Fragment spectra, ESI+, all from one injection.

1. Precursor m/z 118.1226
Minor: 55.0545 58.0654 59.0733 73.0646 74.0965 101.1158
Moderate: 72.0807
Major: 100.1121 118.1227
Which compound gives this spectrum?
Likely formula C6H15NO ([M+H]+, ion C6H16NO+). Confidence 0.99. Observed at 9.4 min.
Possible structures for C6H15NO [M+H]+ (probability): 38% N,N-Diethylethanolamine, CCN(CC)CCO; 7% 3-(ethylamino)butan-2-ol, CCNC(C)C(C)O; 55% not listed
Annotated peaks: m/z 118.1227 C6H16NO+ precursor; m/z 100.1121 C6H14N+ loss of H2O; m/z 74.0965 C4H12N+ loss of C2H4O; m/z 73.0646 C4H9O+ loss of C2H7N; m/z 72.0807 C4H10N+ loss of C2H6O; m/z 58.0654 C3H8N+ loss of C3H8O; m/z 55.0545 C4H7+ loss of C2H9NO

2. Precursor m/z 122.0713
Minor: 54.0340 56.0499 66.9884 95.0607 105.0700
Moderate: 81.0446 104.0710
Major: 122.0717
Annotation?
Composition C6H8N3+; not identified further. Confidence 0.97. Observed at 9.4 min.
Annotated peaks: m/z 122.0717 C6H8N3+ precursor; m/z 95.0607 C5H7N2+ loss of HCN; m/z 81.0446 C4H5N2+ loss of C2H3N; m/z 56.0499 C3H6N+ loss of C3H2N2; m/z 54.0340 C3H4N+ loss of C3H4N2

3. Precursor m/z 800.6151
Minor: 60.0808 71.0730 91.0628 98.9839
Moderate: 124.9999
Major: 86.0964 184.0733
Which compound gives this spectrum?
Composition C45H87NO8P+; not identified further. Confidence 1.00. Observed at 9.4 min.
Annotated peaks: m/z 184.0733 C5H15NO4P+; m/z 124.9999 C2H6O4P+; m/z 98.9839 H4O4P+; m/z 86.0964 C5H12N+; m/z 60.0808 C3H10N+

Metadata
Sample origin: Mus musculus
Instrument: Q Exactive
This injection: extract: 70% methanol; material: liver
Dataset: BAAT knockout mouse metabolome
